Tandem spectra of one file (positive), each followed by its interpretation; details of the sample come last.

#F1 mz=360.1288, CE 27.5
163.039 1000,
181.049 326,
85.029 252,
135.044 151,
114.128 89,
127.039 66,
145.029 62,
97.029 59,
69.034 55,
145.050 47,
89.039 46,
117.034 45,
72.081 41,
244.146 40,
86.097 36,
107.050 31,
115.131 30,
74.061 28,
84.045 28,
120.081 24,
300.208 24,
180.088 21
[M+NH4]+ of C15H18O9: Glucocaffeic acid, O=C(O)C=Cc1ccc(OC2OC(CO)C(O)C(O)C2O)c(O)c1, or an isomer much like it. Estimated probability 0.91.
Assigned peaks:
  181.049 = C9H9O4+ (C6H13NO5 lost)
  163.039 = C9H7O3+ (C6H15NO6 lost)
  145.050 = C6H9O4+
  145.029 = C9H5O2+
  135.044 = C8H7O2+
  127.039 = C6H7O3+
  117.034 = C8H5O+
  97.029 = C5H5O2+
  89.039 = C7H5+
  85.029 = C4H5O2+
  69.034 = C4H5O+
Chance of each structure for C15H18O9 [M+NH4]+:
  22% Glucocaffeic acid, O=C(O)C=Cc1ccc(OC2OC(CO)C(O)C(O)C2O)c(O)c1
  21% Caffeic acid 3-glucoside, O=C(O)C=Cc1ccc(O)c(OC2OC(CO)C(O)C(O)C2O)c1
  11% Caffeic acid hexoside, O=C(C=Cc1ccc(O)c(O)c1)OC1OC(CO)C(O)C(O)C1O
  46% other

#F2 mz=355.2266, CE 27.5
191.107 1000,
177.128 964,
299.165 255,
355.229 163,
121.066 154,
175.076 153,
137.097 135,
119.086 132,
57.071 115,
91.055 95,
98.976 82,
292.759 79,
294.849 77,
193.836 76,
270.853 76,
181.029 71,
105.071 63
The ion is C23H31O3+. Class: Benzene and substituted derivatives. Estimated probability 0.99.
Assigned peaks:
  355.229 = C23H31O3+ precursor
  299.165 = C19H23O3+ (C4H8 lost)
  191.107 = C12H15O2+ (C11H16O lost)
  177.128 = C12H17O+ (C11H14O2 lost)
  175.076 = C11H11O2+ (C12H20O lost)
  137.097 = C9H13O+
  121.066 = C8H9O+
  119.086 = C9H11+
  105.071 = C8H9+
  91.055 = C7H7+
  57.071 = C4H9+

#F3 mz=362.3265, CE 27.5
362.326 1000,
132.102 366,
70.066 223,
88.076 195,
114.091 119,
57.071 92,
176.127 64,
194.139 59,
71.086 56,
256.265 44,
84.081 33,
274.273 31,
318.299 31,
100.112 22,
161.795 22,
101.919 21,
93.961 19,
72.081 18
Likely formula C20H44NO4 ([M]+, ion C20H44NO4+). Class: Organooxygen compounds. Estimated probability 0.95.
Assigned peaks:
  362.326 = C20H44NO4+ precursor
  256.265 = C16H34NO+ (C4H10O3 lost)
  194.139 = C8H20NO4+ (C12H24 lost)
  132.102 = C6H14NO2+
  114.091 = C6H12NO+
  100.112 = C6H14N+
  88.076 = C4H10NO+
  84.081 = C5H10N+
  72.081 = C4H10N+
  71.086 = C5H11+
  70.066 = C4H8N+
  57.071 = C4H9+
Chance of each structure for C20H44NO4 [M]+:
  19% CCCCCCCCCCCC[N+](CCO)(CCO)CCOCCO (in silico)
  81% other

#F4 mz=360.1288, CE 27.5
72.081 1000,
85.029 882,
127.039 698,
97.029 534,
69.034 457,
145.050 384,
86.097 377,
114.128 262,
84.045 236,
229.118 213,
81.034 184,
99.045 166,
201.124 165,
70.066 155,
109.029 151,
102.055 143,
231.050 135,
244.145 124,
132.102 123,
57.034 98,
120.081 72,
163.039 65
The ion is C15H22NO9+. Estimated probability 0.98.
Assigned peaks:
  231.050 = C9H11O7+ (C6H11NO2 lost)
  163.039 = C9H7O3+ (C6H15NO6 lost)
  145.050 = C6H9O4+
  127.039 = C6H7O3+
  109.029 = C6H5O2+
  99.045 = C5H7O2+
  97.029 = C5H5O2+
  85.029 = C4H5O2+
  81.034 = C5H5O+
  69.034 = C4H5O+
  57.034 = C3H5O+

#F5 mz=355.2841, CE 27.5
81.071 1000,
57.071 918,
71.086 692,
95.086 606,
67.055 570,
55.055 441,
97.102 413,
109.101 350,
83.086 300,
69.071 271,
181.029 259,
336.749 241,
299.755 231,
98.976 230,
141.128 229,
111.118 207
The ion is C21H39O4+. Estimated probability 1.00.
Assigned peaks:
  141.128 = C9H17O+
  111.118 = C8H15+
  109.101 = C8H13+
  97.102 = C7H13+
  95.086 = C7H11+
  83.086 = C6H11+
  81.071 = C6H9+
  71.086 = C5H11+
  69.071 = C5H9+
  67.055 = C5H7+
  57.071 = C4H9+
  55.055 = C4H7+

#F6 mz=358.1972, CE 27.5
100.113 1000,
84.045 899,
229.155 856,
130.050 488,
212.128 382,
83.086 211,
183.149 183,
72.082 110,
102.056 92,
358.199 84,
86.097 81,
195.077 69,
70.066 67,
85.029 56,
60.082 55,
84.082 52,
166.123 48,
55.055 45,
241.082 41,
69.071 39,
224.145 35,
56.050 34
Likely formula C16H27N3O6 ([M+H]+, ion C16H28N3O6+). Estimated probability 0.93.
Assigned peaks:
  358.199 = C16H28N3O6+ precursor
  241.082 = C10H13N2O5+ (C6H15NO lost)
  229.155 = C11H21N2O3+ (C5H7NO3 lost)
  212.128 = C11H18NO3+ (C5H10N2O3 lost)
  195.077 = C9H11N2O3+ (C7H17NO3 lost)
  183.149 = C10H19N2O+ (C6H9NO5 lost)
  166.123 = C10H16NO+ (C6H12N2O5 lost)
  130.050 = C5H8NO3+
  102.056 = C4H8NO2+
  100.113 = C6H14N+
  86.097 = C5H12N+
  85.029 = C4H5O2+
  84.082 = C5H10N+
  84.045 = C4H6NO+
  83.086 = C6H11+
  72.082 = C4H10N+
  70.066 = C4H8N+
  60.082 = C3H10N+
  55.055 = C4H7+
Chance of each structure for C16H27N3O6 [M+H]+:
  12% NC(CCC(=O)NC(CCC(=O)NC1CCCCC1)C(=O)O)C(=O)O (in silico)
  88% other

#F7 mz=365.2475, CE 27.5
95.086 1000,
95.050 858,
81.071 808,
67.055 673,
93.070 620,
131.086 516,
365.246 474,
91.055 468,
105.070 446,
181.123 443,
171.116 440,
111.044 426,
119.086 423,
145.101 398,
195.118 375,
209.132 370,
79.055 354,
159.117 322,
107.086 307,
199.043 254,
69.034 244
Tentative composition C25H33O2+. Estimated probability 0.81.
Assigned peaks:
  365.246 = C25H33O2+ precursor
  209.132 = C16H17+ (C9H16O2 lost)
  195.118 = C15H15+ (C10H18O2 lost)
  181.123 = C11H17O2+ (C14H16 lost)
  159.117 = C12H15+
  145.101 = C11H13+
  131.086 = C10H11+
  119.086 = C9H11+
  111.044 = C6H7O2+
  107.086 = C8H11+
  105.070 = C8H9+
  95.086 = C7H11+
  95.050 = C6H7O+
  93.070 = C7H9+
  91.055 = C7H7+
  81.071 = C6H9+
  79.055 = C6H7+
  69.034 = C4H5O+
  67.055 = C5H7+

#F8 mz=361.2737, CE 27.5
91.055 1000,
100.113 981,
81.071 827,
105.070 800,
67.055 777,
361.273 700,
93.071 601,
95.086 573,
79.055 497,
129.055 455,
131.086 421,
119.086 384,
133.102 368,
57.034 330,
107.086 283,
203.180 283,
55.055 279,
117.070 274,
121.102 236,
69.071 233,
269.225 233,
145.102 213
The ion is C23H37O3+. Estimated probability 1.00.
Assigned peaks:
  361.273 = C23H37O3+ precursor
  203.180 = C15H23+ (C8H14O3 lost)
  145.102 = C11H13+
  133.102 = C10H13+
  131.086 = C10H11+
  129.055 = C6H9O3+
  121.102 = C9H13+
  119.086 = C9H11+
  117.070 = C9H9+
  107.086 = C8H11+
  105.070 = C8H9+
  95.086 = C7H11+
  93.071 = C7H9+
  91.055 = C7H7+
  81.071 = C6H9+
  79.055 = C6H7+
  69.071 = C5H9+
  67.055 = C5H7+
  57.034 = C3H5O+
  55.055 = C4H7+

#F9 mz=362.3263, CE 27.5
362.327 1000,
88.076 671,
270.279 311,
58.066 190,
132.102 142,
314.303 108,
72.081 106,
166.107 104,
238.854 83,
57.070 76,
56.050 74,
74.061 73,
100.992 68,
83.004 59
The ion is C20H44NO4+. Class: Organonitrogen compounds. Estimated probability 0.97.
Assigned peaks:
  362.327 = C20H44NO4+ precursor
  270.279 = C17H36NO+ (C3H8O3 lost)
  166.107 = C6H16NO4+ (C14H28 lost)
  132.102 = C6H14NO2+
  88.076 = C4H10NO+
  74.061 = C3H8NO+
  72.081 = C4H10N+
  58.066 = C3H8N+
  57.070 = C4H9+
  56.050 = C3H6N+
Chance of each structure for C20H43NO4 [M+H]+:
  23% 3-[2,3-dihydroxypropyl(tetradecyl)amino]propane-1,2-diol, CCCCCCCCCCCCCCN(CC(O)CO)CC(O)CO
  77% other

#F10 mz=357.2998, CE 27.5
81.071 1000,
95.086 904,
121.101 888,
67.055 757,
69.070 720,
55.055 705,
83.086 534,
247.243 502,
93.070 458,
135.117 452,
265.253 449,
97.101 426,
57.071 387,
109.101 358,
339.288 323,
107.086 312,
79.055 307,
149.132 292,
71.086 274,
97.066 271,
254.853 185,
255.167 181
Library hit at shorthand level: MG 18:1 | C21H40O4 | [M+H]+. (monoacylglycerol).
Assigned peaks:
  265.253 = C18H33O+ (C3H8O3 lost)
  247.243 = C18H31+ (C3H10O4 lost)
  149.132 = C11H17+
  135.117 = C10H15+
  121.101 = C9H13+
  109.101 = C8H13+
  107.086 = C8H11+
  97.101 = C7H13+
  97.066 = C6H9O+
  95.086 = C7H11+
  93.070 = C7H9+
  83.086 = C6H11+
  81.071 = C6H9+
  79.055 = C6H7+
  71.086 = C5H11+
  69.070 = C5H9+
  67.055 = C5H7+
  57.071 = C4H9+
  55.055 = C4H7+

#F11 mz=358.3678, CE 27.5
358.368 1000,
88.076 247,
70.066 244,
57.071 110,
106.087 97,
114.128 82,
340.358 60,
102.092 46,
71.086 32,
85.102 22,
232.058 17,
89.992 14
The ion is C22H48NO2+. Estimated probability 1.00.
Assigned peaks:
  358.368 = C22H48NO2+ precursor
  340.358 = C22H46NO+ (H2O lost)
  85.102 = C6H13+
  71.086 = C5H11+
  57.071 = C4H9+

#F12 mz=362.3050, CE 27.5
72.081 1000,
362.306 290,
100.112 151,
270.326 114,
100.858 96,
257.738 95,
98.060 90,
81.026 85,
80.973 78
The ion is C23H40NO2+. Estimated probability 0.98.
Assigned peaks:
  362.306 = C23H40NO2+ precursor
  100.112 = C6H14N+
  98.060 = C5H8NO+
  72.081 = C4H10N+

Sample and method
Source given for the study: Physcomitrium patens
Instrument: Q Exactive
Project: Reference metabolome of Physcomitrium patens, several tissues, redundant spectra removed
